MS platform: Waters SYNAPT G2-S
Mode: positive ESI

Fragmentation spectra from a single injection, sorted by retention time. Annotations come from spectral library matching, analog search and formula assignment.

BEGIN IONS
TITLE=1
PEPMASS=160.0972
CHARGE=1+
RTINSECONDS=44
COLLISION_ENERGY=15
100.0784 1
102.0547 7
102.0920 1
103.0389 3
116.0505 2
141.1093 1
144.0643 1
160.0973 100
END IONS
Ion C7H14NO3+, likely [M+H]+ of C7H13NO3; structure open.
Possible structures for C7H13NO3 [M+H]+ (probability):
- 2-hydroxy-1-(2-methylmorpholin-4-yl)ethanone, CC1CN(C(=O)CO)CCO1 29%
- 2-hydroxy-1-[(3R)-3-methylmorpholin-4-yl]ethanone, CC1COCCN1C(=O)CO 10%
- other 61%
Peaks:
- 160.0973: precursor
- 144.0643: C6H10NO3+ (CH4 lost)
- 103.0389: C4H7O3+ (C3H7N lost)
- 102.0920: C5H12NO+ (C2H2O2 lost)
- 102.0547: C4H8NO2+ (C3H6O lost)

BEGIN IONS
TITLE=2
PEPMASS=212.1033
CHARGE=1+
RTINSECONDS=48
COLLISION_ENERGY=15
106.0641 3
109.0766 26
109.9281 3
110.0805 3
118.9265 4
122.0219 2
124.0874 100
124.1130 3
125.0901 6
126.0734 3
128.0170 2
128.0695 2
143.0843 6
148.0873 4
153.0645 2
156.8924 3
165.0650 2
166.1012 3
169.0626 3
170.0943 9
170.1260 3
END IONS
Ion C9H14N3O3+, likely [M+H]+ of C9H13N3O3; structure open. Likely class: Carboxylic acids and derivatives.
Possible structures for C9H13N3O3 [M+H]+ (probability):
- N-Acetyl-1-methyl-histidine, CC(=O)NC(Cc1cn(C)cn1)C(=O)O 31%
- other 69%
Peaks:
- 124.0874: C6H10N3+ (C3H4O3 lost)
- 109.0766: C6H9N2+

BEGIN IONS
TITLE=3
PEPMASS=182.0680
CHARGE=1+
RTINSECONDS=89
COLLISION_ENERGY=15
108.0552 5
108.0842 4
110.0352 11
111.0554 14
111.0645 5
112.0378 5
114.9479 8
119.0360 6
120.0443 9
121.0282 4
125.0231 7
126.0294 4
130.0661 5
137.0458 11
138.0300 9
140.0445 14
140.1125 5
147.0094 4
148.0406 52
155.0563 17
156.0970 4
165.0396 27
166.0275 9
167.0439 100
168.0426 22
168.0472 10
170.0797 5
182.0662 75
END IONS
Ion C6H8N5O2+, likely [M+H]+ of C6H7N5O2; structure open.
Possible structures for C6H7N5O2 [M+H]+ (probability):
- 2-amino-8-methoxy-1,7-dihydropurin-6-one, COc1nc2nc(N)[nH]c(=O)c2[nH]1 7%
- 2-imino-7-methyl-3H-purine-6,8-diol, Cn1c(=O)[nH]c2[nH]c(N)nc(=O)c21 3%
- other 90%
Peaks:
- 182.0662: precursor
- 165.0396: C6H5N4O2+ (NH3 lost)
- 155.0563: C5H7N4O2+ (HCN lost)
- 140.0445: C5H6N3O2+ (CH2N2 lost)
- 138.0300: C5H4N3O2+ (CH4N2 lost)
- 137.0458: C5H5N4O+ (CH3NO lost)
- 126.0294: C4H4N3O2+ (C2H4N2 lost)
- 119.0360: C5H3N4+ (CH5NO2 lost)
- 111.0554: C5H7N2O+ (CHN3O lost)
- 110.0352: C4H4N3O+ (C2H4N2O lost)
- 108.0552: C5H6N3+ (CH2N2O2 lost)

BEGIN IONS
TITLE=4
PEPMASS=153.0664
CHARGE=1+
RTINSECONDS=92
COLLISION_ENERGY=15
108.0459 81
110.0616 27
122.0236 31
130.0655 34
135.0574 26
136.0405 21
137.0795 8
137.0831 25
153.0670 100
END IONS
Ion C7H9N2O2+, likely [M+H]+ of C7H8N2O2; structure open.
Possible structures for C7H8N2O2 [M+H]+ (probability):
- N1-Methyl-2-pyridone-5-carboxamide, Cn1cc(C(N)=O)ccc1=O 34%
- other 66%
Peaks:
- 153.0670: precursor
- 136.0405: C7H6NO2+ (NH3 lost)
- 122.0236: C6H4NO2+ (CH5N lost)
- 108.0459: C6H6NO+ (CH3NO lost)

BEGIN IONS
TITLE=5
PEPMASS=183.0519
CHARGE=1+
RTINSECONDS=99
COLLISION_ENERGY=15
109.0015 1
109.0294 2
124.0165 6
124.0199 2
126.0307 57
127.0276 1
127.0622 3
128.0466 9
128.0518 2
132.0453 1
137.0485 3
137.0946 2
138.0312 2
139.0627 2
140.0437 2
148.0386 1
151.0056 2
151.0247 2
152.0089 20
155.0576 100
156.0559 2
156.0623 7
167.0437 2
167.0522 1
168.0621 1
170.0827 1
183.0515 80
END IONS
Ion C6H7N4O3+, likely [M+H]+ of C6H6N4O3; structure open. Likely class: Imidazopyrimidines.
Possible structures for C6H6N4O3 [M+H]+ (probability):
- 1-methyluric acid, Cn1c(=O)[nH]c2[nH]c(=O)[nH]c2c1=O 37%
- 3-methyl-4,9-dihydropurine-2,6,8-trione, CN1C(=O)NC(=O)C2=NC(=O)NC21 28%
- CN1C(=O)NC(=N)C(=NC=O)C1=O 17%
- 2-methoxy-7,9-dihydro-1H-purine-6,8-dione, COc1nc2[nH]c(=O)[nH]c2c(=O)[nH]1 8%
- other 10%
Peaks:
- 183.0515: precursor
- 155.0576: C5H7N4O2+ (CO lost)
- 128.0466: C4H6N3O2+ (C2HNO lost)
- 126.0307: C4H4N3O2+ (C2H3NO lost)

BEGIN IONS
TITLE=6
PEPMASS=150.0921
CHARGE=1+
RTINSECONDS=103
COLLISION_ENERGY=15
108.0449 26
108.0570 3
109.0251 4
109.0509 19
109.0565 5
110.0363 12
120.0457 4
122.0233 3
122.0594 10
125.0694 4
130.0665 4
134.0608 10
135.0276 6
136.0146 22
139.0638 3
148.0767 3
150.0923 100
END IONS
Composition C9H12NO+; not identified further.
Peaks:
- 150.0923: precursor
- 134.0608: C8H8NO+ (CH4 lost)
- 122.0594: C7H8NO+ (C2H4 lost)
- 120.0457: C7H6NO+ (C2H6 lost)
- 108.0449: C6H6NO+ (C3H6 lost)

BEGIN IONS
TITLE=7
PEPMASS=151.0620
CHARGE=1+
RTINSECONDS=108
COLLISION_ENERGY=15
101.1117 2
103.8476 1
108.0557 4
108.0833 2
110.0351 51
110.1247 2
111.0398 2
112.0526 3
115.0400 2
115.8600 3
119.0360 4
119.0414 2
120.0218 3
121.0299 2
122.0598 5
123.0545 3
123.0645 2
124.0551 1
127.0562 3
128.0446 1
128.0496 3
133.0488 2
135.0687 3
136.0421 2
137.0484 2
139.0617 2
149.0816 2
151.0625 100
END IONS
Composition C6H7N4O+; not identified further.
Peaks:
- 151.0625: precursor
- 119.0360: C5H3N4+ (CH4O lost)
- 110.0351: C4H4N3O+ (C2H3N lost)
- 108.0557: C5H6N3+ (HNCO lost)

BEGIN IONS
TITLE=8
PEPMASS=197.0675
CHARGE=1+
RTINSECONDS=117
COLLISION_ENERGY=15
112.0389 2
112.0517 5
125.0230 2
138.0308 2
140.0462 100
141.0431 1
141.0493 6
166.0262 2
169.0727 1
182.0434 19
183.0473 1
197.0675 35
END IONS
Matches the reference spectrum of 1,7-dimethyluric acid. Formula C7H8N4O3, ion [M+H]+, structure Cn1c(=O)[nH]c2[nH]c(=O)n(C)c2c1=O. Belongs to Organoheterocyclic compounds / Imidazopyrimidines.
Peaks:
- 197.0675: precursor
- 169.0727: C6H9N4O2+ (CO lost)
- 166.0262: C6H4N3O3+ (CH5N lost)
- 140.0462: C5H6N3O2+ (C2H3NO lost)
- 138.0308: C5H4N3O2+ (C2H5NO lost)

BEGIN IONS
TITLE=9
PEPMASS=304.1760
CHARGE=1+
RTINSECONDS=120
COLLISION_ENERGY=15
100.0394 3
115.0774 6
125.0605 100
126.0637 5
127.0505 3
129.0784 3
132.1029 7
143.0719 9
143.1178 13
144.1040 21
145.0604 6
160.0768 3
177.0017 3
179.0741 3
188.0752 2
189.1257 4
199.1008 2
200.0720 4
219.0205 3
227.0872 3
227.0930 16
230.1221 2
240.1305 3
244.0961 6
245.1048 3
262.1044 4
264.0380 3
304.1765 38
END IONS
Composition C14H26NO6+; not identified further.
Peaks:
- 304.1765: precursor
- 227.0930: C11H15O5+ (C3H11NO lost)
- 132.1029: C6H14NO2+
- 125.0605: C7H9O2+

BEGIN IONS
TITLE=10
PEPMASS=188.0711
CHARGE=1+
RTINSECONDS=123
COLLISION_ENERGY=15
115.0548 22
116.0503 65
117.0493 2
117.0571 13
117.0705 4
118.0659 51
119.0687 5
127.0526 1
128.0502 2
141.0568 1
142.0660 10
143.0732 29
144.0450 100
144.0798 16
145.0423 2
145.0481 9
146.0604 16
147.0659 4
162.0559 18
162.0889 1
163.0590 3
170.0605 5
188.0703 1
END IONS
Level 3: related to the [M+H]+ ion of Methyl indole-3-carboxylate, COC(=O)c1c[nH]c2ccccc12, with +C (+12.0000 Da). Likely C11H9NO2, observed as [M+H]+. The scaffold is a hypothesis.
Peaks:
- 188.0703: precursor
- 162.0559: C9H8NO2+ (C2H2 lost)
- 146.0604: C9H8NO+ (C2H2O lost)
- 144.0798: C10H10N+ (CO2 lost)
- 144.0450: C9H6NO+ (C2H4O lost)
- 128.0502: C9H6N+ (C2H4O2 lost)
- 118.0659: C8H8N+ (C3H2O2 lost)
- 117.0705: C9H9+ (C2HNO2 lost)
- 116.0503: C8H6N+ (C3H4O2 lost)

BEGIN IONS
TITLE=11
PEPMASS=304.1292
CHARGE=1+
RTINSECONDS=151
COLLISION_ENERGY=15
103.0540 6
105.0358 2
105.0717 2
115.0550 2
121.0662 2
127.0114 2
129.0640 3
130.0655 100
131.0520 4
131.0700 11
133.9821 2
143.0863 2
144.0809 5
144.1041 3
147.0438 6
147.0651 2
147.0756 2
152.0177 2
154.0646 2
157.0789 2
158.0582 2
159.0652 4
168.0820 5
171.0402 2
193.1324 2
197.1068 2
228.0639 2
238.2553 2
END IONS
Ion C15H18N3O4+, likely [M+H]+ of C15H17N3O4; structure open. Likely class: Carboxylic acids and derivatives.
Possible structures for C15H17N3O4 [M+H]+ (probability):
- indol-3-ylacetylglutamine, NC(=O)CCC(NC(=O)Cc1c[nH]c2ccccc12)C(=O)O 20%
- NC(=O)C(CCC(=O)O)NC(=O)Cc1c[nH]c2ccccc12 (in silico) 3%
- other 77%
Peaks:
- 168.0820: C12H10N+
- 159.0652: C7H11O4+
- 147.0438: C9H7O2+
- 144.0809: C10H10N+
- 130.0655: C9H8N+
- 103.0540: C8H7+

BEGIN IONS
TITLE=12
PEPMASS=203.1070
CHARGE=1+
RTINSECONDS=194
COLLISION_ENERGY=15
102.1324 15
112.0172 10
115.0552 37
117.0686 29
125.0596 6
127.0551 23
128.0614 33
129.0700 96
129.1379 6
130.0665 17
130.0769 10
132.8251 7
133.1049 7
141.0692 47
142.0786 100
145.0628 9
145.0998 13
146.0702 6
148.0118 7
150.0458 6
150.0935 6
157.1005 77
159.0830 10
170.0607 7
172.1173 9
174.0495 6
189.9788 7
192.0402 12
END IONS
Composition C13H15O2+; not identified further.
Peaks:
- 157.1005: C12H13+ (CH2O2 lost)
- 141.0692: C11H9+ (C2H6O2 lost)
- 129.0700: C10H9+ (C3H6O2 lost)
- 127.0551: C10H7+ (C3H8O2 lost)
- 125.0596: C7H9O2+ (C6H6 lost)
- 117.0686: C9H9+ (C4H6O2 lost)
- 115.0552: C9H7+ (C4H8O2 lost)
